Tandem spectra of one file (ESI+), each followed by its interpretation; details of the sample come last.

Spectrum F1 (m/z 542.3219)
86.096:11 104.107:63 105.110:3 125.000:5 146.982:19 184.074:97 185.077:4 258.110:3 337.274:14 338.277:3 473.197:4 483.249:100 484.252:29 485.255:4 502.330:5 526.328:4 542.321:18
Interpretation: The ion is C26H50NNaO7P+. Class: Glycerophospholipids. Retention 6.4 min.
Peaks: 483.249: C23H41NaO7P+ (loss of C3H9N); 337.274: C21H37O3+; 146.982: C2H5NaO4P+; 104.107: C5H14NO+; 86.096: C5H12N+

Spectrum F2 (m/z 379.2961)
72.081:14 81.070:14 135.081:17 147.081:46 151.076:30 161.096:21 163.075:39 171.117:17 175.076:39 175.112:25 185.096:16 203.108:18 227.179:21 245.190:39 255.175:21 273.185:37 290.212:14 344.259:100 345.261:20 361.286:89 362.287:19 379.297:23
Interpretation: Ion formula probably C22H39N2O3+. Retention 5.0 min.
Peaks: 379.297: precursor; 361.286: C22H37N2O2+ (loss of H2O); 344.259: C22H34NO2+ (loss of H2O + NH3); 290.212: C18H28NO2+ (loss of C4H11NO); 245.190: C17H25O+ (loss of C5H14N2O2); 203.108: C13H15O2+ (loss of C9H24N2O); 185.096: C13H13O+ (loss of C9H26N2O2); 175.112: C12H15O+; 175.076: C11H11O2+; 171.117: C13H15+; 163.075: C10H11O2+; 161.096: C11H13O+; 151.076: C9H11O2+; 147.081: C10H11O+; 135.081: C9H11O+; 81.070: C6H9+; 72.081: C4H10N+

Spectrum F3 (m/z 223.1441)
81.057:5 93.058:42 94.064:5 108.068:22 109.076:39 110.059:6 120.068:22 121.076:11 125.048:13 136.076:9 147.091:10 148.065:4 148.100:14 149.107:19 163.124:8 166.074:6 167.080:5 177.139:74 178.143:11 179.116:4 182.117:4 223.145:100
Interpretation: The ion is C12H19N2O2+. Class: Carboxylic acids and derivatives. Retention 3.1 min.
Peaks: 223.145: precursor; 182.117: C10H16NO2+ (loss of C2H3N); 177.139: C11H17N2+ (loss of CH2O2); 163.124: C10H15N2+ (loss of C2H4O2); 149.107: C9H13N2+ (loss of C3H6O2); 148.100: C9H12N2+•; 147.091: C9H11N2+ (loss of C3H8O2); 136.076: C8H10NO+ (loss of C4H9NO); 125.048: C6H7NO2+•; 121.076: C7H9N2+ (loss of C5H10O2); 120.068: C7H8N2+•; 109.076: C6H9N2+ (loss of C6H10O2); 108.068: C6H8N2+•; 93.058: C6H7N+•

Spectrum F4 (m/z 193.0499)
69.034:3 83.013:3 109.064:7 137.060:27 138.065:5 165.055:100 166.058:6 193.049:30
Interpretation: The ion is C10H9O4+. Retention 2.9 min.
Peaks: 193.049: precursor; 165.055: C9H9O3+ (loss of CO); 137.060: C8H9O2+ (loss of C2O2); 109.064: C7H9O+ (loss of C3O3)

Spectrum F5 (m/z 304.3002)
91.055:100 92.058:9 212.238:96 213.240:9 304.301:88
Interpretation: [M]+ of C21H38N: Benzododecinium, CCCCCCCCCCCC[N+](C)(C)Cc1ccccc1, or an isomer much like it. Retention 6.5 min.
Peaks: 304.301: precursor; 212.238: C14H30N+ (loss of C7H8); 91.055: C7H7+
Ranked candidates for C21H38N [M]+: Benzododecinium, CCCCCCCCCCCC[N+](C)(C)Cc1ccccc1, p=96%; other, p=4%

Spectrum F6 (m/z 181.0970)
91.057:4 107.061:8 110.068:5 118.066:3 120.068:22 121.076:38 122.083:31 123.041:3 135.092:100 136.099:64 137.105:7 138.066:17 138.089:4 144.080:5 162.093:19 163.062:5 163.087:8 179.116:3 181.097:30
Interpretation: The ion is C9H13N2O2+. Retention 3.1 min.
Peaks: 181.097: precursor; 163.087: C9H11N2O+ (loss of H2O); 136.099: C8H12N2+•; 135.092: C8H11N2+ (loss of CH2O2); 122.083: C7H10N2+•; 121.076: C7H9N2+ (loss of C2H4O2); 120.068: C7H8N2+•; 107.061: C6H7N2+ (loss of C3H6O2)

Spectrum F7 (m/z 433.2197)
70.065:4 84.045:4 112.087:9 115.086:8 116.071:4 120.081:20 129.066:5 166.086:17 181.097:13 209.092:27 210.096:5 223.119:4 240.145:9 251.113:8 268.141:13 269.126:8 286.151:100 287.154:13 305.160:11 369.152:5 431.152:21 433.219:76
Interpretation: C20H29N6O5+; most likely C20H28N6O5 as [M+H]+. No structure assigned. Retention 2.8 min.
Peaks: 433.219: precursor; 305.160: C15H21N4O3+ (loss of C5H8N2O2); 286.151: C11H20N5O4+ (loss of C9H9NO); 269.126: C11H17N4O4+ (loss of C9H12N2O); 268.141: C11H18N5O3+ (loss of C9H11NO2); 251.113: C11H15N4O3+ (loss of C9H14N2O2); 240.145: C10H18N5O2+ (loss of C10H11NO3); 223.119: C10H15N4O2+; 209.092: C10H13N2O3+; 181.097: C9H13N2O2+; 166.086: C9H12NO2+; 129.066: C5H9N2O2+; 120.081: C8H10N+; 116.071: C5H10NO2+; 115.086: C5H11N2O+; 112.087: C5H10N3+; 84.045: C4H6NO+; 70.065: C4H8N+
Ranked candidates: N=C(N)NCCCC(NC(=O)C1CCC(=O)N1)C(=O)NC(Cc1ccccc1)C(=O)O as [M+H]+ (in silico), p=14%; Glu-Arg-Phe, NC(N)=NCCCC(NC(=O)C(N)CCC(=O)O)C(=O)NC(Cc1ccccc1)C(=O)O as [M+H-H2O]+, p=4%; other, p=82%

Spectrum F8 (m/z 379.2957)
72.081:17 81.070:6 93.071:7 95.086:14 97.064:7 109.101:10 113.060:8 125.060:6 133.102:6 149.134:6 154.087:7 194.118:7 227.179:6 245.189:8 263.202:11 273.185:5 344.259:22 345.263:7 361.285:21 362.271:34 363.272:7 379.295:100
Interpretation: C22H39N2O3+; most likely C22H38N2O3 as [M+H]+. No structure assigned. Retention 4.9 min.
Peaks: 379.295: precursor; 362.271: C22H36NO3+ (loss of NH3); 361.285: C22H37N2O2+ (loss of H2O); 344.259: C22H34NO2+ (loss of H2O + NH3); 263.202: C17H27O2+ (loss of C5H12N2O); 245.189: C17H25O+ (loss of C5H14N2O2); 194.118: C11H16NO2+ (loss of C11H23NO); 154.087: C8H12NO2+; 133.102: C10H13+; 125.060: C7H9O2+; 113.060: C6H9O2+; 109.101: C8H13+; 95.086: C7H11+; 93.071: C7H9+; 81.070: C6H9+; 72.081: C4H10N+

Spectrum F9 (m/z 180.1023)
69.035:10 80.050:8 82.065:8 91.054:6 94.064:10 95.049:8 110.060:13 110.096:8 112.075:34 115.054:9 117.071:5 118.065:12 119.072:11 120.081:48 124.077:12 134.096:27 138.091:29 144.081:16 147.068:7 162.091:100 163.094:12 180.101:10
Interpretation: C10H14NO2+; most likely C10H13NO2 as [M+H]+. No structure assigned. Retention 3.1 min.
Peaks: 180.101: precursor; 162.091: C10H12NO+ (loss of H2O); 144.081: C10H10N+ (loss of 2 H2O); 138.091: C8H12NO+ (loss of C2H2O); 134.096: C9H12N+ (loss of CH2O2); 120.081: C8H10N+ (loss of C2H4O2); 119.072: C8H9N+•; 118.065: C8H8N+ (loss of C2H6O2); 115.054: C9H7+ (loss of CH7NO2); 112.075: C6H10NO+ (loss of C4H4O); 110.096: C7H12N+ (loss of C3H2O2); 110.060: C6H8NO+ (loss of C4H6O); 95.049: C6H7O+ (loss of C4H7NO); 94.064: C6H8N+ (loss of C4H6O2); 91.054: C7H7+ (loss of C3H7NO2); 82.065: C5H8N+ (loss of C5H6O2); 80.050: C5H6N+ (loss of C5H8O2); 69.035: C4H5O+ (loss of C6H9NO)

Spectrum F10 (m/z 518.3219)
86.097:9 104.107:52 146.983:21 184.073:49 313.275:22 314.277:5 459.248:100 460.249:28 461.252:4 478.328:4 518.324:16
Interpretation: C24H50NO7P, [M+Na]+: LPC 16:0 or an isomer (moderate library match). Retention 6.6 min.
Peaks: 518.324: precursor; 459.248: C21H41NaO7P+ (loss of C3H9N); 313.275: C19H37O3+; 146.983: C2H5NaO4P+; 104.107: C5H14NO+; 86.097: C5H12N+

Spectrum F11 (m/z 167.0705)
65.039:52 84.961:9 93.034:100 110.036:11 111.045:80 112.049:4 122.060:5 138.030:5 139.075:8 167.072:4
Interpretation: The ion is C9H11O3+. Class: Organooxygen compounds. Retention 3.6 min.
Peaks: 167.072: precursor; 139.075: C8H11O2+ (loss of CO); 111.045: C6H7O2+ (loss of C3H4O); 110.036: C6H6O2+•; 93.034: C6H5O+ (loss of C3H6O2); 65.039: C5H5+ (loss of C4H6O3)

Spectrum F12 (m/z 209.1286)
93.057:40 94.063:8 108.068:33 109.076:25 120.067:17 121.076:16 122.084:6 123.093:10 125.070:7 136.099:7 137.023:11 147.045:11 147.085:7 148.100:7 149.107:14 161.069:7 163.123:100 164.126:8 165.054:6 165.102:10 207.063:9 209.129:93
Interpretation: The ion is C11H17N2O2+. Retention 2.7 min.
Peaks: 209.129: precursor; 165.102: C9H13N2O+ (loss of C2H4O); 163.123: C10H15N2+ (loss of CH2O2); 149.107: C9H13N2+ (loss of C2H4O2); 125.070: C6H9N2O+ (loss of C5H8O); 121.076: C7H9N2+ (loss of C4H8O2); 109.076: C6H9N2+ (loss of C5H8O2); 108.068: C6H8N2+•; 93.057: C6H7N+•

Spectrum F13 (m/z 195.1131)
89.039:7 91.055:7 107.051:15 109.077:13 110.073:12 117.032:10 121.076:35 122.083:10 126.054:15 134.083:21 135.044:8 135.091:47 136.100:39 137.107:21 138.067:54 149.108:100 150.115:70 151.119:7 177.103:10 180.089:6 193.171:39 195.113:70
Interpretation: C10H15N2O2+; most likely C10H14N2O2 as [M+H]+. No structure assigned. Retention 3.4 min.
Peaks: 195.113: precursor; 177.103: C10H13N2O+ (loss of H2O); 150.115: C9H14N2+•; 149.108: C9H13N2+ (loss of CH2O2); 138.067: C8H10O2+•; 137.107: C8H13N2+ (loss of C2H2O2); 136.100: C8H12N2+•; 135.091: C8H11N2+ (loss of C2H4O2); 135.044: C8H7O2+ (loss of C2H8N2); 121.076: C7H9N2+ (loss of C3H6O2); 109.077: C6H9N2+ (loss of C4H6O2); 91.055: C7H7+ (loss of C3H8N2O2); 89.039: C7H5+ (loss of C3H10N2O2)

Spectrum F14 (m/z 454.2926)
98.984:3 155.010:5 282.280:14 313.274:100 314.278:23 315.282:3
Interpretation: Level 3: LPE 16:0 | C21H44NO7P | [M+H]+. Retention 6.6 min.
Peaks: 313.274: C19H37O3+ (loss of C2H8NO4P); 282.280: C18H36NO+ (loss of C3H9O6P); 155.010: C3H8O5P+

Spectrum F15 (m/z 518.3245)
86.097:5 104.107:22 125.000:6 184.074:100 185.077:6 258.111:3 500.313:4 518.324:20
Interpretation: [M+H]+ of LPC 18:3, C26H48NO7P (rule-based lipid annotation). Retention 6.1 min.
Peaks: 518.324: precursor; 184.074: C5H15NO4P+; 125.000: C2H6O4P+; 104.107: C5H14NO+; 86.097: C5H12N+

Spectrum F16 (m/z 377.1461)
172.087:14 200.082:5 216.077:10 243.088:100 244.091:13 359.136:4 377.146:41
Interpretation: Riboflavin, C17H20N4O6, [M+H]+, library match (level 2). SMILES Cc1cc2nc3c(=O)[nH]c(=O)nc-3n(CC(O)C(O)C(O)CO)c2cc1C. Retention 3.0 min.
Peaks: 377.146: precursor; 359.136: C17H19N4O5+ (loss of H2O); 243.088: C12H11N4O2+ (piece *n1c2nc(=O)[nH]c(=O)c-2nc2cc(C)c(C)cc21); 200.082: C11H10N3O+ (loss of C6H11NO5); 172.087: C10H10N3+

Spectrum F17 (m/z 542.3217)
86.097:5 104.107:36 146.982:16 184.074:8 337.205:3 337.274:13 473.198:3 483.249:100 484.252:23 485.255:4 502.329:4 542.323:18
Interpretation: C26H50NNaO7P+; most likely C26H50NO7P as [M+Na]+. No structure assigned. Retention 6.4 min.
Peaks: 483.249: C23H41NaO7P+ (loss of C3H9N); 337.274: C21H37O3+; 146.982: C2H5NaO4P+; 104.107: C5H14NO+; 86.097: C5H12N+

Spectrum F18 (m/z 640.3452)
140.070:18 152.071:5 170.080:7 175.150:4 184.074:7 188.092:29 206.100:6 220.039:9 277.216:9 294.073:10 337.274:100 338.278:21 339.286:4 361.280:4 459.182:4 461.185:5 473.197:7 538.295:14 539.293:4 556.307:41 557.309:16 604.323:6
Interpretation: C29H55NO12P+; most likely C29H54NO12P as [M+H]+. No structure assigned. Class: Glycerophospholipids. Retention 6.3 min.
Peaks: 604.323: C29H51NO10P+ (loss of 2 H2O); 538.295: C28H45NO7P+ (loss of CH10O5); 337.274: C21H37O3+; 294.073: C10H17NO7P+; 277.216: C18H29O2+; 188.092: C8H14NO4+; 184.074: C5H15NO4P+; 152.071: C8H10NO2+; 140.070: C7H10NO2+
Ranked candidates for C29H54NO12P [M+H]+: CCCCCC=CCC=CCCCCCCCC(=O)OCC(O)COP(=O)(O)OCCNCC1(O)OCC(O)C(O)C1O, p=44%; CCCCCC=CCC=CCCCCCCCC(=O)OC(CO)COP(=O)(O)OCCNCC1(O)OCC(O)C(O)C1O, p=27%; Hexosyl LPE 18:2, CCCCCC=CCC=CCCCCCCCC(=O)OC(CO)COP(=O)(O)OCCNC1OC(CO)C(O)C(O)C1O, p=6%; other, p=23%

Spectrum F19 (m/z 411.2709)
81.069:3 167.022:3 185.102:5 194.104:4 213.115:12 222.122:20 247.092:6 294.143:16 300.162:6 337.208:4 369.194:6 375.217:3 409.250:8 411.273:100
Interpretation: No annotation. Retention 5.2 min.

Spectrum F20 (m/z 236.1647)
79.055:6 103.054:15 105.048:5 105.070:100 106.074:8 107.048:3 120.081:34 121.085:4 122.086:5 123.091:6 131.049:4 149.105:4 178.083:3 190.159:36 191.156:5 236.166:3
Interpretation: C14H22NO2+; most likely C14H21NO2 as [M+H]+. No structure assigned. Retention 3.5 min.
Peaks: 236.166: precursor; 190.159: C13H20N+ (loss of CH2O2); 120.081: C8H10N+ (loss of C6H12O2); 105.070: C8H9+ (loss of C6H13NO2); 103.054: C8H7+ (loss of C6H15NO2); 79.055: C6H7+ (loss of C8H15NO2)
Ranked candidates for C14H21NO2 [M+H]+: 4-methyl-2-(2-phenylethylamino)pentanoic acid, CC(C)CC(NCCc1ccccc1)C(=O)O, p=10%; 2-(pentylamino)-3-phenylpropanoic acid, CCCCCNC(Cc1ccccc1)C(=O)O, p=6%; other, p=84%

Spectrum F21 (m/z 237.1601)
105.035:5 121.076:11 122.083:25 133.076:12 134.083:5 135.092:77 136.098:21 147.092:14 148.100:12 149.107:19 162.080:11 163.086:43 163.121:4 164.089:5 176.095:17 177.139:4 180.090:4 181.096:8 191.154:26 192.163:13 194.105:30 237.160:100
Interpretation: C13H21N2O2+; most likely C13H20N2O2 as [M+H]+. No structure assigned. Retention 4.7 min.
Peaks: 237.160: precursor; 194.105: C10H14N2O2+•; 192.163: C12H20N2+•; 191.154: C12H19N2+ (loss of CH2O2); 177.139: C11H17N2+ (loss of C2H4O2); 176.095: C10H12N2O+•; 163.086: C9H11N2O+ (loss of C4H10O); 162.080: C9H10N2O+•; 149.107: C9H13N2+ (loss of C4H8O2); 148.100: C9H12N2+•; 147.092: C9H11N2+ (loss of C4H10O2); 135.092: C8H11N2+ (loss of C5H10O2); 133.076: C8H9N2+ (loss of C5H12O2); 122.083: C7H10N2+•; 121.076: C7H9N2+ (loss of C6H12O2)
Ranked candidates for C13H20N2O2 [M+H]+: 2-[4,6-dimethyl-2-(3-methylbutyl)pyrimidin-5-yl]acetic acid, Cc1nc(CCC(C)C)nc(C)c1CC(=O)O, p=9%; Cc1nc(CC(C)C)nc(C)c1C(C)C(=O)O, p=6%; other, p=85%

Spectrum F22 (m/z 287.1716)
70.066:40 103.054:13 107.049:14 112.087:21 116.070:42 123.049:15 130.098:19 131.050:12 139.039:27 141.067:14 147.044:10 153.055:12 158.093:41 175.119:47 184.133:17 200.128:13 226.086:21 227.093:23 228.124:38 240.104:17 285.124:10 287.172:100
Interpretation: C12H23N4O4+; most likely C12H22N4O4 as [M+H]+. No structure assigned. Retention 2.9 min.
Peaks: 287.172: precursor; 228.124: C11H18NO4+ (loss of CH5N3); 200.128: C10H18NO3+ (loss of C2H5N3O); 184.133: C10H18NO2+ (loss of C2H5N3O2); 175.119: C6H15N4O2+ (loss of C6H8O2); 158.093: C6H12N3O2+ (loss of C6H11NO2); 153.055: C8H9O3+ (loss of C4H14N4O); 147.044: C9H7O2+ (loss of C3H16N4O2); 141.067: C6H9N2O2+ (loss of C6H14N2O2); 139.039: C7H7O3+ (loss of C5H16N4O); 130.098: C5H12N3O+ (loss of C7H11NO3); 116.070: C5H10NO2+ (loss of C7H13N3O2); 112.087: C5H10N3+ (loss of C7H13NO4); 107.049: C7H7O+ (loss of C5H16N4O3); 103.054: C8H7+ (loss of C4H16N4O4); 70.066: C4H8N+
Ranked candidates for C12H22N4O4 [M+H]+: CCCCC(=O)C(=O)NC(CCCNC(=N)N)C(=O)O (in silico), p=7%; CC(=O)CCCC(=O)NC(CCCNC(=N)N)C(=O)O (in silico), p=4%; CC(C)CC(=O)C(=O)NC(CCCNC(=N)N)C(=O)O (in silico), p=4%; other, p=85%

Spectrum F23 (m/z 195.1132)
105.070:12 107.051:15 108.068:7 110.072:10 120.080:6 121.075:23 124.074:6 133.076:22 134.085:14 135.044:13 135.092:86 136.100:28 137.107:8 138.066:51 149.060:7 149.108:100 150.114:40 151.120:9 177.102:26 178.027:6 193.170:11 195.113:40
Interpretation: C10H15N2O2+; most likely C10H14N2O2 as [M+H]+. No structure assigned. Retention 3.3 min.
Peaks: 195.113: precursor; 177.102: C10H13N2O+ (loss of H2O); 150.114: C9H14N2+•; 149.108: C9H13N2+ (loss of CH2O2); 149.060: C9H9O2+ (loss of CH6N2); 137.107: C8H13N2+ (loss of C2H2O2); 136.100: C8H12N2+•; 135.092: C8H11N2+ (loss of C2H4O2); 135.044: C8H7O2+ (loss of C2H8N2); 133.076: C8H9N2+ (loss of C2H6O2); 105.070: C8H9+ (loss of C2H6N2O2)

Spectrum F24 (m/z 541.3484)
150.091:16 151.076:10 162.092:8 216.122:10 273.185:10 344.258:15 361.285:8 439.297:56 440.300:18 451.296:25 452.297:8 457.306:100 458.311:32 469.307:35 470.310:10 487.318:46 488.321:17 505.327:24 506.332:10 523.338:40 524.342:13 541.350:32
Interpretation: C28H49N2O8+; most likely C28H48N2O8 as [M+H]+. No structure assigned. Retention 4.8 min.
Peaks: 541.350: precursor; 523.338: C28H47N2O7+ (loss of H2O); 505.327: C28H45N2O6+ (loss of 2 H2O); 487.318: C28H43N2O5+ (loss of 3 H2O); 469.307: C28H41N2O4+ (loss of H8O4); 457.306: C27H41N2O4+ (loss of CH8O4); 451.296: C28H39N2O3+ (loss of H10O5); 439.297: C27H39N2O3+ (loss of CH10O5); 361.285: C22H37N2O2+ (loss of C6H12O6); 344.258: C22H34NO2+ (loss of C6H15NO6); 273.185: C18H25O2+; 162.092: C10H12NO+; 151.076: C9H11O2+; 150.091: C9H12NO+

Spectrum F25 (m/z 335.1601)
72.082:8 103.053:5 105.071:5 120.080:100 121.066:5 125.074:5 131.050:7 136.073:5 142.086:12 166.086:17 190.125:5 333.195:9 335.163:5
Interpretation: C17H23N2O5+; most likely C17H22N2O5 as [M+H]+. No structure assigned. Class: Carboxylic acids and derivatives. Retention 4.3 min.
Peaks: 335.163: precursor; 166.086: C9H12NO2+ (loss of C8H11NO3); 142.086: C7H12NO2+ (loss of C10H11NO3); 131.050: C9H7O+; 121.066: C8H9O+; 120.080: C8H10N+; 105.071: C8H9+; 72.082: C4H10N+
Ranked candidates for C17H22N2O5 [M+H]+: CC(=O)C(=O)NC(C(=O)NC(Cc1ccccc1)C(=O)O)C(C)C (in silico), p=20%; other, p=80%

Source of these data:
Source given for the study: food metagenome
Mass spectrometer: maXis
Study design: Untargeted LC-MS/MS metabolomics of simple and complex foods extracted in ethanol, part of a global food survey (plate 1). Samples were run at different dilutions alongside solvent blanks and standard mixes.
Preparation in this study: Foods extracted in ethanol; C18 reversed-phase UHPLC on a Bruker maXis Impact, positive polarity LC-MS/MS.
Sample metadata: method: C18 RP-UHPLC, positive mode, maXis Impact; extract: ethanol; dose: 1x dilution; material: food
Study: FOOD Project - Plate 1
Keywords: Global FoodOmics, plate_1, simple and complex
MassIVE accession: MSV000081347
